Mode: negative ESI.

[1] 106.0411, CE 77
106.041   100 <C5H4N3- precursor>, 41.015   54, 65.015   9 <C3HN2- (loss of C2H3N)>, 64.019   6 <C4H2N- (loss of CH2N2)>
What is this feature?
Likely formula C5H5N3 ([M-H]-, ion C5H4N3-). (p = 0.90). Eluted at 1180 s.
Structure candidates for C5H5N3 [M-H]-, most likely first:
  0.10 5-ethynyl-1H-imidazol-2-amine, C#Cc1cnc(N)[nH]1
  0.04 CC(CC#N)=NC#N (in silico)
  0.86 other

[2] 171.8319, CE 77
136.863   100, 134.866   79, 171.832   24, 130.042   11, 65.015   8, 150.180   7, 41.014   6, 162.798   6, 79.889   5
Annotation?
No confident match or formula. Eluted at 1180 s.

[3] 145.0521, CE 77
118.041   100 <C6H4N3- (loss of HCN)>, 145.052   63 <C7H5N4- precursor>, 89.924   22, 63.917   20
What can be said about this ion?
Likely formula C7H6N4 ([M-H]-, ion C7H5N4-). (p = 0.91). Eluted at 1181 s.

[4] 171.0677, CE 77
171.068   100 <C9H7N4- precursor>, 65.015   63 <C3HN2->, 144.057   49 <C8H6N3- (loss of HCN)>, 64.007   32 <C3N2-•>, 136.863   27, 81.046   21
Identity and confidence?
Composition C9H7N4-; not identified further. (p = 1.00). Eluted at 1180 s.

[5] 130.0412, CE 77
130.041   100 <C7H4N3- precursor>, 65.015   30 <C3HN2- (loss of C4H3N)>, 64.007   9 <C3N2-•>, 103.030   8, 89.015   7, 88.019   6, 41.014   6
Which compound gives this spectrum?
Composition C7H4N3-; not identified further. (p = 1.00). Eluted at 1182 s.

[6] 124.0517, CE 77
41.015   100, 82.041   59 <C3H4N3- (loss of C2H2O)>, 124.051   29 <C5H6N3O- precursor>, 82.030   28 <C4H4NO- (loss of CH2N2)>, 66.010   15, 65.015   12 <C3HN2- (loss of C2H5NO)>, 41.999   8 <CNO- (loss of C4H6N2)>
Annotation?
Composition C5H6N3O-; not identified further. (p = 1.00). Eluted at 1182 s.

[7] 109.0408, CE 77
67.030   100 <C3H3N2- (loss of C2H2O)>, 109.041   50 <C5H5N2O- precursor>, 82.030   22 <C4H4NO- (loss of HCN)>, 58.030   15, 50.004   12 <C3N- (loss of C2H5NO)>, 41.999   6 <CNO- (loss of C4H5N)>, 65.015   5 <C3HN2- (loss of C2H4O)>, 40.019   4 <C2H2N- (loss of C3H3NO)>, 68.014   4 <C3H2NO- (loss of C2H3N)>
What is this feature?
Likely formula C5H6N2O ([M-H]-, ion C5H5N2O-). (p = 0.99). Eluted at 1180 s.
Structure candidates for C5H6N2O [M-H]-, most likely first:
  0.30 N-[(Z)-2-cyanoethenyl]acetamide, CC(=O)NC=CC#N
  0.08 N-(1-cyanoethenyl)acetamide, C=C(C#N)NC(C)=O
  0.62 other

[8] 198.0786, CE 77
171.068   100 <C9H7N4- (loss of HCN)>, 130.042   42 <C7H4N3- (loss of C3H4N2)>, 107.037   41 <C4H3N4- (loss of C6H5N)>, 65.015   41 <C3HN2->, 179.985   38, 157.052   32 <C8H5N4- (loss of C2H3N)>, 198.081   32 <C10H8N5- precursor>, 105.918   23, 159.204   21, 107.045   21
Annotation?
Likely formula C10H9N5 ([M-H]-, ion C10H8N5-). (p = 0.90). Eluted at 1179 s.

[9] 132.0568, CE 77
91.030   100 <C5H3N2- (loss of C2H3N)>, 67.030   83 <C3H3N2- (loss of C4H3N)>, 132.057   80 <C7H6N3- precursor>, 105.046   35 <C6H5N2- (loss of HCN)>, 81.046   24, 65.015   21 <C3HN2- (loss of C4H5N)>, 74.998   12, 64.020   12 <C4H2N- (loss of C3H4N2)>
Best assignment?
Composition C7H6N3-; not identified further. (p = 1.00). Eluted at 1179 s.

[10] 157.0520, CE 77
130.041   100 <C7H4N3- (loss of HCN)>, 157.053   84 <C8H5N4- precursor>, 59.014   60, 65.015   54 <C3HN2- (loss of C5H4N2)>, 89.015   22, 115.031   21, 116.026   16, 148.831   15, 136.850   13, 93.861   12
What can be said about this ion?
Likely formula C8H6N4 ([M-H]-, ion C8H5N4-). (p = 0.91). Eluted at 1180 s.
Structure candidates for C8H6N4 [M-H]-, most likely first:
  0.03 [3-(cyanoamino)phenyl]cyanamide, N#CNc1cccc(NC#N)c1
  0.03 [2-(cyanoamino)phenyl]cyanamide, N#CNc1ccccc1NC#N
  0.03 quinoxaline-2,3-diimine, N=C1N=c2ccccc2=NC1=N
  0.03 [4-(cyanoamino)phenyl]cyanamide, N#CNc1ccc(NC#N)cc1
  0.88 other

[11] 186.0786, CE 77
121.052   100 <C5H5N4- (loss of C4H3N)>, 159.068   52 <C8H7N4- (loss of HCN)>, 144.057   51 <C8H6N3- (loss of CH2N2)>, 65.015   46 <C3HN2->, 54.040   37
Annotation?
Likely formula C9H9N5 ([M-H]-, ion C9H8N5-). (p = 0.89). Eluted at 1180 s.

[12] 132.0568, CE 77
65.015   100 <C3HN2- (loss of C4H5N)>, 106.041   74 <C5H4N3- (loss of C2H2)>, 41.015   36, 91.030   26 <C5H3N2- (loss of C2H3N)>, 92.025   24 <C4H2N3- (loss of C3H4)>
Best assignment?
Composition C7H6N3-; not identified further. (p = 1.00). Eluted at 1182 s.

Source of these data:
Sample origin: Escherichia coli
MS platform: Thermo Orbitrap Exploris 240
Sample: treatment: untreated growth control; time: 4 h; strain: clinical isolate; material: bacterial cell pellet
Study: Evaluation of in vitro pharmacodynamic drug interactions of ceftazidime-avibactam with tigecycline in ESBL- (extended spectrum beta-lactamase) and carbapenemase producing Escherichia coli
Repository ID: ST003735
